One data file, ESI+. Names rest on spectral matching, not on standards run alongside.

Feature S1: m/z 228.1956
95.085, 53.47 C7H11+ (loss of C6H15NO2); 97.101, 22.23 C7H13+ (loss of C6H13NO2); 109.101, 53.47 C8H13+ (loss of C5H13NO2); 111.080, 8.85 C7H11O+ (loss of C6H15NO); 119.085, 13.22 C9H11+ (loss of C4H15NO2); 121.101, 5.85 C9H13+ (loss of C4H13NO2); 123.117, 8.72 C9H15+ (loss of C4H11NO2); 133.101, 18.80 C10H13+ (loss of C3H13NO2); 135.116, 7.09 C10H15+ (loss of C3H11NO2); 137.096, 11.43; 147.116, 11.51 C11H15+ (loss of C2H11NO2); 149.132, 8.22 C11H17+ (loss of C2H9NO2); 151.148, 14.81 C11H19+ (loss of C2H7NO2); 175.147, 100.00 C13H19+ (loss of 2 H2O + NH3); 193.158, 57.81 C13H21O+ (loss of H2O + NH3); 210.185, 53.47 C13H24NO+ (loss of H2O); 211.169, 27.12 C13H23O2+ (loss of NH3); 228.195, 55.08 precursor
Result: The ion is C13H26NO2+. (p = 1.00). Eluted at 1696 s.

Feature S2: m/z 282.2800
95.085, 3.43 C7H11+ (loss of C11H25NO); 97.101, 6.06 C7H13+ (loss of C11H23NO); 100.076, 2.21 C5H10NO+ (loss of C13H26); 109.101, 3.45 C8H13+ (loss of C10H23NO); 111.080, 2.05 C7H11O+ (loss of C11H25N); 111.116, 4.45 C8H15+ (loss of C10H21NO); 114.091, 4.08 C6H12NO+ (loss of C12H24); 121.101, 2.26 C9H13+ (loss of C9H23NO); 123.117, 2.31 C9H15+ (loss of C9H21NO); 128.107, 3.36 C7H14NO+ (loss of C11H22); 135.116, 4.48 C10H15+ (loss of C8H21NO); 142.122, 2.29 C8H16NO+ (loss of C10H20); 149.132, 3.56 C11H17+ (loss of C7H19NO); 156.138, 2.30 C9H18NO+ (loss of C9H18); 163.147, 3.03; 247.241, 17.32 C18H31+ (loss of H2O + NH3); 265.252, 17.80 C18H33O+ (loss of NH3); 282.278, 100.00 precursor
Result: Lipid FA 18:1 amide (C18H35NO, [M+H]+), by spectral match. Eluted at 1698 s.

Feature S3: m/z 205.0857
107.049, 10.76 C7H7O+ (loss of C5H6O2); 107.085, 14.16 C8H11+ (loss of C4H2O3); 109.101, 13.63; 121.101, 24.14 C9H13+ (loss of C3O3); 135.080, 100.00 C9H11O+ (loss of C3H2O2); 135.116, 28.49; 145.100, 8.84; 149.059, 9.75 C9H9O2+ (loss of C3H4O); 149.096, 10.58 C10H13O+ (loss of C2O2); 149.132, 26.52; 159.080, 7.13 C11H11O+ (loss of CH2O2); 159.117, 9.95; 163.111, 12.97; 163.147, 13.19; 177.090, 16.48 C11H13O2+ (loss of CO); 177.127, 12.42; 187.111, 15.04; 205.087, 36.33 precursor
Result: The ion is C12H13O3+. (p = 0.94). Eluted at 1716 s.

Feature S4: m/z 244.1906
95.085, 11.67 C7H11+ (loss of C6H15NO3); 97.065, 6.05 C6H9O+ (loss of C7H17NO2); 97.101, 25.85 C7H13+ (loss of C6H13NO3); 107.085, 13.00 C8H11+ (loss of C5H15NO3); 111.080, 9.66 C7H11O+ (loss of C6H15NO2); 111.117, 6.25 C8H15+ (loss of C5H11NO3); 121.101, 18.09 C9H13+ (loss of C4H13NO3); 125.096, 6.92 C8H13O+ (loss of C5H13NO2); 133.101, 10.00 C10H13+ (loss of C3H13NO3); 149.132, 5.22 C11H17+ (loss of C2H9NO3); 163.148, 100.00 C12H19+ (loss of CH7NO3); 173.132, 8.71 C13H17+ (loss of H9NO3); 181.158, 97.27 C12H21O+ (loss of CH5NO2); 191.142, 6.88 C13H19O+ (loss of 2 H2O + NH3); 198.185, 15.27 C12H24NO+ (loss of CH2O2); 209.153, 25.83 C13H21O2+ (loss of H2O + NH3); 227.163, 29.79 C13H23O3+ (loss of NH3); 244.190, 11.72 precursor
Result: The ion is C13H26NO3+. (p = 1.00). Eluted at 1717 s.

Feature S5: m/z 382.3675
97.101, 2.17; 109.101, 2.15; 340.356, 14.34 C22H46NO+ (loss of C2H2O); 354.372, 100.00 C23H48NO+ (loss of CO); 382.367, 62.16 precursor
Result: The ion is C24H48NO2+. (p = 0.99). Eluted at 1768 s.

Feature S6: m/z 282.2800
95.085, 3.34 C7H11+ (loss of C11H25NO); 97.101, 4.76 C7H13+ (loss of C11H23NO); 98.096, 1.86; 109.101, 3.41 C8H13+ (loss of C10H23NO); 111.117, 3.38 C8H15+ (loss of C10H21NO); 114.091, 3.72 C6H12NO+ (loss of C12H24); 121.101, 2.23 C9H13+ (loss of C9H23NO); 123.117, 2.00 C9H15+ (loss of C9H21NO); 128.107, 3.00 C7H14NO+ (loss of C11H22); 135.116, 3.32 C10H15+ (loss of C8H21NO); 142.122, 2.51 C8H16NO+ (loss of C10H20); 149.132, 3.29 C11H17+ (loss of C7H19NO); 156.138, 1.90 C9H18NO+ (loss of C9H18); 163.148, 2.16; 212.200, 1.64 C13H26NO+ (loss of C5H10); 247.241, 13.27 C18H31+ (loss of H2O + NH3); 265.252, 14.66 C18H33O+ (loss of NH3); 282.278, 100.00 precursor
Result: C18H35NO, seen as [M+H]+: FA 18:1 amide. Eluted at 1769 s.

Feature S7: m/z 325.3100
95.085, 18.29 C7H11+; 97.101, 15.20 C7H13+; 109.101, 26.94 C8H13+; 111.117, 16.88 C8H15+; 121.101, 7.90 C9H13+; 123.117, 25.41 C9H15+; 125.096, 10.77 C8H13O+; 125.132, 8.19 C9H17+; 135.116, 8.12 C10H15+ (loss of C11H26O2); 137.132, 10.32 C10H17+ (loss of C11H24O2); 149.132, 12.88 C11H17+ (loss of C10H24O2); 151.147, 11.86 C11H19+ (loss of C10H22O2); 163.148, 7.12 C12H19+ (loss of C9H22O2); 191.179, 6.38; 269.153, 7.21; 289.288, 8.25 C21H37+ (loss of 2 H2O); 307.298, 14.72 C21H39O+ (loss of H2O); 325.306, 100.00 precursor
Result: C21H41O2+; most likely C21H40O2 as [M+H]+. No structure assigned. (p = 0.91). Eluted at 1791 s.

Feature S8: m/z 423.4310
123.117, 11.23 C9H15+; 140.143, 93.12 C9H18N+; 350.341, 6.93 C23H44NO+ (loss of C4H11N); 405.371, 4.21; 406.403, 6.33 C27H52NO+ (loss of NH3); 423.430, 100.00 precursor
Result: C27H55N2O+; most likely C27H54N2O as [M+H]+. No structure assigned. (p = 0.99). Eluted at 1793 s.
Structure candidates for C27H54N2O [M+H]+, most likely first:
- N-(2,2,6,6-tetramethylpiperidin-4-yl)octadecanamide, CCCCCCCCCCCCCCCCCC(=O)NC1CC(C)(C)NC(C)(C)C1 (0.57)
- none of these (0.43)

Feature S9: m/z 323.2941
95.085, 57.91 C7H11+; 97.101, 27.54 C7H13+; 109.101, 85.74 C8H13+; 111.117, 27.25 C8H15+; 113.059, 100.00 C6H9O2+; 123.080, 34.28 C8H11O+; 123.117, 80.66 C9H15+; 127.075, 31.27 C7H11O2+ (loss of C14H28); 137.096, 35.86 C9H13O+ (loss of C12H26O); 137.132, 75.00 C10H17+ (loss of C11H22O2); 141.091, 28.56 C8H13O2+ (loss of C13H26); 151.111, 26.15 C10H15O+ (loss of C11H24O); 151.148, 64.45 C11H19+ (loss of C10H20O2); 155.106, 39.60 C9H15O2+ (loss of C12H24); 165.163, 32.10 C12H21+ (loss of C9H18O2); 277.288, 32.06 C20H37+ (loss of CH2O2); 305.283, 46.85 C21H37O+ (loss of H2O); 323.292, 67.92 precursor
Result: C21H39O2+; most likely C21H38O2 as [M+H]+. No structure assigned. (p = 0.81). Eluted at 1806 s.

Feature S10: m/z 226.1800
93.070, 3.19 C7H9+ (loss of C6H15NO2); 95.085, 8.95 C7H11+ (loss of C6H13NO2); 100.112, 4.20 C6H14N+ (loss of C7H10O2); 107.085, 8.22 C8H11+ (loss of C5H13NO2); 121.101, 3.87 C9H13+ (loss of C4H11NO2); 131.085, 5.21 C10H11+ (loss of C3H13NO2); 147.116, 3.15 C11H15+ (loss of C2H9NO2); 149.132, 4.68 C11H17+ (loss of C2H7NO2); 163.148, 15.96 C12H19+ (loss of CH5NO2); 167.154, 10.84; 173.132, 33.53 C13H17+ (loss of 2 H2O + NH3); 180.174, 10.82 C12H22N+ (loss of CH2O2); 181.158, 5.65 C12H21O+ (loss of CH3NO); 191.143, 12.64 C13H19O+ (loss of H2O + NH3); 198.185, 6.75 C12H24NO+ (loss of CO); 208.169, 21.13 C13H22NO+ (loss of H2O); 209.153, 23.63 C13H21O2+ (loss of NH3); 226.179, 100.00 precursor
Result: The ion is C13H24NO2+. (p = 1.00). Eluted at 1817 s.

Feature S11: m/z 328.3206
95.085, 6.51 C7H11+; 97.101, 15.58 C7H13+; 109.101, 5.15 C8H13+; 111.117, 6.62 C8H15+; 156.174, 12.90 C10H22N+ (loss of C10H20O2); 170.154, 4.70 C10H20NO+ (loss of C10H22O); 184.168, 4.96 C11H22NO+ (loss of C9H20O); 198.184, 5.00 C12H24NO+ (loss of C8H18O); 212.200, 5.29 C13H26NO+ (loss of C7H16O); 212.236, 12.94 C14H30N+ (loss of C6H12O2); 226.215, 5.03 C14H28NO+ (loss of C6H14O); 267.267, 5.80 C18H35O+ (loss of C2H7NO); 282.315, 44.29 C19H40N+ (loss of CH2O2); 298.310, 5.45 C19H40NO+ (loss of CH2O); 300.325, 8.65 C19H42NO+ (loss of CO); 310.309, 100.00 C20H40NO+ (loss of H2O); 311.293, 24.11 C20H39O2+ (loss of NH3); 328.321, 57.28 precursor
Result: C20H42NO2+; most likely C20H41NO2 as [M+H]+. No structure assigned. (p = 1.00). Eluted at 1819 s.
Structure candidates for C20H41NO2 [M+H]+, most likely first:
- NAE 18:0, CCCCCCCCCCCCCCCCCC(=O)NCCO (0.17)
- N-(hydroxymethyl)-N-methyloctadecanamide, CCCCCCCCCCCCCCCCCC(=O)N(C)CO (0.03)
- none of these (0.80)

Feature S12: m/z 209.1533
93.070, 4.10 C7H9+ (loss of C6H12O2); 95.085, 17.38 C7H11+ (loss of C6H10O2); 97.065, 3.05 C6H9O+ (loss of C7H12O); 100.112, 4.47; 107.085, 9.15 C8H11+ (loss of C5H10O2); 109.101, 6.18 C8H13+ (loss of C5H8O2); 121.101, 3.42 C9H13+ (loss of C4H8O2); 131.085, 4.98 C10H11+ (loss of C3H10O2); 133.101, 2.91 C10H13+ (loss of C3H8O2); 135.080, 3.07 C9H11O+ (loss of C4H10O); 147.116, 4.27 C11H15+ (loss of C2H6O2); 149.096, 2.51 C10H13O+ (loss of C3H8O); 149.132, 12.59 C11H17+ (loss of C2H4O2); 163.148, 7.92 C12H19+ (loss of CH2O2); 173.132, 16.74 C13H17+ (loss of 2 H2O); 182.190, 3.12; 191.142, 16.88 C13H19O+ (loss of H2O); 209.153, 100.00 precursor
Result: The ion is C13H21O2+. (p = 1.00). Eluted at 1833 s.

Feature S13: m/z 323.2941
95.085, 48.36 C7H11+; 97.101, 29.22 C7H13+; 109.065, 13.94 C7H9O+; 109.101, 65.38 C8H13+; 111.117, 21.98 C8H15+; 113.060, 25.76 C6H9O2+; 121.101, 16.96 C9H13+; 123.080, 13.70 C8H11O+; 123.116, 54.79 C9H15+; 127.075, 15.16 C7H11O2+ (loss of C14H28); 135.116, 13.17 C10H15+ (loss of C11H24O2); 137.096, 19.26 C9H13O+ (loss of C12H26O); 137.132, 36.01 C10H17+ (loss of C11H22O2); 151.111, 14.51 C10H15O+ (loss of C11H24O); 151.148, 22.90 C11H19+ (loss of C10H20O2); 165.163, 16.08 C12H21+ (loss of C9H18O2); 305.282, 24.10 C21H37O+ (loss of H2O); 323.293, 100.00 precursor
Result: C21H39O2+; most likely C21H38O2 as [M+H]+. No structure assigned. (p = 0.80). Eluted at 1880 s.

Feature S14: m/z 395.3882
95.086, 41.24 C7H11+; 97.101, 59.13 C7H13+; 109.101, 100.00 C8H13+; 111.117, 65.23 C8H15+; 123.117, 70.41 C9H15+; 125.132, 25.71 C9H17+; 127.112, 16.54 C8H15O+; 129.102, 8.93; 137.132, 48.34 C10H17+; 149.132, 22.88 C11H17+; 151.148, 56.49 C11H19+; 165.163, 22.57 C12H21+; 177.163, 8.21 C13H21+; 179.179, 9.94 C13H23+; 191.179, 22.96 C14H23+; 193.195, 10.82 C14H25+; 233.226, 9.17; 339.246, 9.14
Result: C26H51O2+; most likely C26H50O2 as [M+H]+. No structure assigned. (p = 0.80). Eluted at 1953 s.

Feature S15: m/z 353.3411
95.085, 39.23 C7H11+; 97.101, 34.20 C7H13+; 107.085, 21.78 C8H11+; 109.101, 100.00 C8H13+; 111.117, 29.66 C8H15+; 115.075, 9.24 C6H11O2+; 121.101, 23.55 C9H13+; 123.116, 47.73 C9H15+; 125.096, 22.41 C8H13O+; 125.132, 9.35 C9H17+; 127.111, 8.10 C8H15O+; 135.116, 16.81 C10H15+; 137.132, 21.58 C10H17+; 149.132, 36.43 C11H17+; 151.148, 26.15 C11H19+; 163.148, 9.84 C12H19+ (loss of C11H26O2); 191.179, 11.83 C14H23+ (loss of C9H22O2); 353.338, 24.35 precursor
Result: C23H45O2+; most likely C23H44O2 as [M+H]+. No structure assigned. (p = 0.91). Eluted at 2112 s.

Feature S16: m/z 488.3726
95.085, 8.64 C7H11+; 109.101, 13.90 C8H13+; 135.080, 16.47 C9H11O+; 135.116, 10.36 C10H15+; 149.096, 11.55 C10H13O+; 149.132, 9.22 C11H17+; 153.091, 8.64 C9H13O2+; 163.148, 15.44 C12H19+; 191.143, 18.38 C13H19O+; 195.138, 8.49 C12H19O2+; 205.158, 56.59 C14H21O+; 207.173, 8.79 C14H23O+; 209.153, 45.36 C13H21O2+; 215.142, 14.20 C15H19O+; 233.153, 99.71 C15H21O2+; 251.163, 100.00 C15H23O3+; 345.205, 20.42 C21H29O4+ (loss of C9H21N); 432.273, 15.38
Result: C30H50NO4+; most likely C30H46O4 as [M+NH4]+. No structure assigned. (p = 0.97). Eluted at 2134 s.

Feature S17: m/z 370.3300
95.085, 49.07 C7H11+; 97.101, 57.28 C7H13+; 99.080, 12.05 C6H11O+; 109.101, 43.33 C8H13+; 111.117, 29.08 C8H15+; 113.096, 11.60 C7H13O+; 123.116, 24.06 C9H15+; 127.111, 9.30 C8H15O+; 137.132, 12.29 C10H17+; 141.127, 6.09 C9H17O+; 149.059, 11.71; 151.148, 6.85 C11H19+; 324.325, 80.13 C21H42NO+ (loss of CH2O2); 325.328, 28.32; 328.320, 100.00 C20H42NO2+ (loss of C2H2O); 334.310, 7.96 C22H40NO+ (loss of 2 H2O); 340.356, 8.71; 352.356, 26.71
Result: C22H44NO3+; most likely C22H43NO3 as [M+H]+. No structure assigned. (p = 0.91). Eluted at 2164 s.

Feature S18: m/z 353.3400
95.085, 29.98 C7H11+; 97.101, 36.64 C7H13+; 107.085, 10.58 C8H11+; 109.101, 74.27 C8H13+; 111.117, 44.67 C8H15+; 121.101, 17.67 C9H13+; 123.117, 41.79 C9H15+; 125.096, 32.46 C8H13O+; 125.132, 19.17 C9H17+; 135.116, 14.97 C10H15+; 137.132, 25.46 C10H17+; 149.132, 48.33 C11H17+; 151.148, 30.07 C11H19+; 167.143, 12.31 C11H19O+ (loss of C12H26O); 191.179, 24.23 C14H23+ (loss of C9H22O2); 317.321, 16.37 C23H41+ (loss of 2 H2O); 335.333, 16.44; 353.336, 100.00
Result: C23H45O2+; most likely C23H44O2 as [M+H]+. No structure assigned. (p = 0.90). Eluted at 2184 s.

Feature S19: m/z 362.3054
91.054, 91.34 C7H7+; 93.070, 52.98 C7H9+; 95.085, 82.88 C7H11+; 99.044, 39.95 C5H7O2+; 105.069, 66.91 C8H9+; 107.085, 58.25 C8H11+; 109.101, 100.00 C8H13+; 119.085, 72.07 C9H11+; 121.101, 73.25 C9H13+; 131.084, 39.99 C10H11+; 133.101, 74.57 C10H13+; 135.116, 53.19 C10H15+; 147.116, 61.99 C11H15+; 148.075, 64.07 C9H10NO+; 149.132, 38.88 C11H17+; 161.131, 64.28 C12H17+; 328.296, 50.45; 344.298, 74.22
Result: The ion is C23H40NO2+. (p = 0.93). Eluted at 2203 s.

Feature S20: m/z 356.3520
97.101, 2.50; 100.076, 7.99 C5H10NO+; 104.034, 3.59; 270.315, 9.28 C18H40N+ (loss of C4H6O2); 285.009, 2.52; 286.009, 8.78; 295.298, 3.84; 296.330, 20.90 C20H42N+ (loss of C2H4O2); 310.346, 22.90 C21H44N+ (loss of CH2O2); 314.305, 2.85; 326.341, 2.98; 328.356, 18.04 C21H46NO+ (loss of CO); 338.341, 100.00 C22H44NO+ (loss of H2O); 356.353, 35.38 precursor
Result: C22H46NO2+; most likely C22H45NO2 as [M+H]+. No structure assigned. (p = 0.97). Eluted at 2207 s.

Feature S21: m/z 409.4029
95.085, 52.78 C7H11+; 97.101, 65.92 C7H13+; 99.080, 12.63 C6H11O+; 109.101, 100.00 C8H13+; 111.092, 19.58; 111.117, 76.03 C8H15+; 114.091, 12.52; 121.101, 13.56 C9H13+; 123.117, 93.95 C9H15+; 125.132, 34.67 C9H17+; 137.132, 63.43 C10H17+; 149.132, 20.76 C11H17+; 151.148, 48.51 C11H19+; 163.148, 15.91 C12H19+; 165.163, 29.93 C12H21+; 171.149, 17.74; 191.179, 13.98 C14H23+; 347.340, 20.25
Result: C27H53O2+; most likely C27H52O2 as [M+H]+. No structure assigned. (p = 0.94). Eluted at 2272 s.

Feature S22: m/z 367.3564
95.085, 61.72 C7H11+; 97.101, 48.56 C7H13+; 107.085, 23.03 C8H11+; 109.101, 100.00 C8H13+; 111.080, 28.64 C7H11O+; 111.117, 33.79 C8H15+; 121.101, 33.86 C9H13+; 123.117, 67.63 C9H15+; 125.096, 20.65 C8H13O+; 125.132, 13.42 C9H17+; 129.091, 13.66 C7H13O2+; 135.116, 19.34 C10H15+; 137.132, 29.00 C10H17+; 139.111, 14.18 C9H15O+; 149.132, 34.47 C11H17+; 151.148, 22.03 C11H19+; 163.147, 13.98 C12H19+; 367.358, 42.21 precursor
Result: C24H47O2+; most likely C24H46O2 as [M+H]+. No structure assigned. (p = 0.84). Eluted at 2273 s.

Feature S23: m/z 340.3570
95.085, 0.55 C7H11+; 97.101, 0.96 C7H13+; 111.117, 0.64 C8H15+; 256.262, 1.07 C16H34NO+ (loss of C6H12); 282.278, 3.04 C18H36NO+ (loss of C4H10); 296.330, 10.90 C20H42N+ (loss of C2H4O); 310.310, 3.72 C20H40NO+ (loss of C2H6); 312.325, 10.22 C20H42NO+ (loss of C2H4); 323.331, 0.54 C22H43O+ (loss of NH3); 324.986, 0.56; 340.356, 100.00 precursor
Result: The ion is C22H46NO+. (p = 0.98). Eluted at 2306 s.

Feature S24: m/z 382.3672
95.086, 2.73; 97.101, 2.75; 109.101, 2.57; 111.044, 2.00; 113.060, 2.43; 123.116, 2.78; 282.315, 10.28 C19H40N+ (loss of C5H8O2); 298.308, 2.00; 312.327, 2.19; 322.346, 100.00 C22H44N+ (loss of C2H4O2); 323.330, 39.33 C22H43O+ (loss of C2H5NO); 337.343, 2.68; 340.356, 6.76 C22H46NO+ (loss of C2H2O); 352.356, 5.54 C23H46NO+ (loss of CH2O); 354.371, 12.70 C23H48NO+ (loss of CO); 364.356, 18.73 C24H46NO+ (loss of H2O); 382.371, 59.18 precursor
Result: C24H48NO2+; most likely C24H47NO2 as [M+H]+. No structure assigned. (p = 0.94). Eluted at 2307 s.

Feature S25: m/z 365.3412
95.086, 39.79 C7H11+; 97.101, 24.98 C7H13+; 109.101, 66.55 C8H13+; 111.117, 20.31 C8H15+; 113.060, 100.00 C6H9O2+; 123.080, 31.20 C8H11O+; 123.117, 68.12 C9H15+; 127.075, 29.98 C7H11O2+; 137.096, 32.86 C9H13O+; 137.132, 57.42 C10H17+; 141.091, 26.64 C8H13O2+; 151.111, 23.99 C10H15O+; 151.148, 51.32 C11H19+; 155.106, 39.26 C9H15O2+; 165.164, 27.12 C12H21+; 179.143, 21.17 C12H19O+ (loss of C12H26O); 347.330, 22.57 C24H43O+ (loss of H2O); 365.340, 36.30 precursor
Result: C24H45O2+; most likely C24H44O2 as [M+H]+. No structure assigned. (p = 0.94). Eluted at 2337 s.

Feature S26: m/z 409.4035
95.085, 57.32 C7H11+; 97.101, 59.62 C7H13+; 99.080, 10.99 C6H11O+; 109.101, 100.00 C8H13+; 111.117, 59.52 C8H15+; 121.101, 15.48 C9H13+; 123.117, 94.04 C9H15+; 125.132, 32.06 C9H17+; 135.117, 14.00 C10H15+; 137.132, 51.07 C10H17+; 149.132, 17.96 C11H17+; 151.148, 40.33 C11H19+; 163.147, 13.51 C12H19+; 165.163, 20.78 C12H21+; 177.163, 10.80 C13H21+; 179.179, 13.00 C13H23+; 191.178, 11.13 C14H23+; 353.247, 22.61
Result: C27H53O2+; most likely C27H52O2 as [M+H]+. No structure assigned. (p = 0.94). Eluted at 2341 s.

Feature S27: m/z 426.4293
95.085, 14.48 C7H11+; 97.101, 14.66 C7H13+; 109.101, 21.18 C8H13+; 111.116, 9.14 C8H15+; 112.075, 9.89 C6H10NO+; 123.117, 18.52 C9H15+; 127.112, 9.97 C8H15O+; 133.085, 7.18; 144.101, 14.55 C7H14NO2+; 155.143, 11.28 C10H19O+; 183.173, 100.00 C12H23O+; 211.204, 88.85 C14H27O+; 239.236, 11.68 C16H31O+ (loss of C11H25NO); 267.267, 32.92 C18H35O+ (loss of C9H21NO); 342.227, 7.28; 366.371, 9.22 C24H48NO+ (loss of C3H8O); 380.389, 13.96 C25H50NO+ (loss of C2H6O); 408.417, 24.48 C27H54NO+ (loss of H2O)
Result: The ion is C27H56NO2+. (p = 0.97). Eluted at 2361 s.

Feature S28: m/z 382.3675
95.085, 2.22; 97.101, 2.22; 100.075, 3.03; 109.101, 2.35; 156.065, 4.82; 298.310, 2.81; 312.326, 3.31; 323.330, 100.00 C22H43O+ (loss of C2H5NO); 340.356, 5.40 C22H46NO+ (loss of C2H2O); 354.372, 32.50 C23H48NO+ (loss of CO); 364.358, 12.00 C24H46NO+ (loss of H2O); 382.372, 31.98
Result: C24H48NO2+; most likely C24H47NO2 as [M+H]+. No structure assigned. (p = 0.94). Eluted at 2374 s.

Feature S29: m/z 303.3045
93.070, 2.51 C7H9+; 95.086, 6.16 C7H11+; 97.101, 1.78 C7H13+; 107.085, 4.39 C8H11+ (loss of C14H28); 109.101, 5.50 C8H13+ (loss of C14H26); 121.101, 11.46 C9H13+ (loss of C13H26); 123.117, 3.95 C9H15+ (loss of C13H24); 135.117, 17.11 C10H15+ (loss of C12H24); 137.132, 2.04 C10H17+ (loss of C12H22); 149.132, 13.43 C11H17+ (loss of C11H22); 163.148, 8.31 C12H19+ (loss of C10H20); 177.163, 5.20 C13H21+ (loss of C9H18); 191.179, 3.76 C14H23+ (loss of C8H16); 205.195, 2.89 C15H25+ (loss of C7H14); 219.210, 2.77 C16H27+ (loss of C6H12); 233.226, 2.95 C17H29+ (loss of C5H10); 247.241, 3.08 C18H31+ (loss of C4H8); 303.304, 100.00 precursor
Result: The ion is C22H39+. (p = 1.00). Eluted at 2432 s.
Structure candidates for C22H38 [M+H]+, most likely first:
- CCC=CCC=CCC=CCC=CCCCCCCCCC (in silico) (0.11)
- none of these (0.89)

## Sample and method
Sample origin: Homo sapiens
Mass spectrometer: LTQ Orbitrap Velos
Run details: method: lipidomics LC-MS/MS, HSST3 column, positive mode; treatment: icMERS-CoV infection; time: 0 h; material: primary lung fibroblasts
Title: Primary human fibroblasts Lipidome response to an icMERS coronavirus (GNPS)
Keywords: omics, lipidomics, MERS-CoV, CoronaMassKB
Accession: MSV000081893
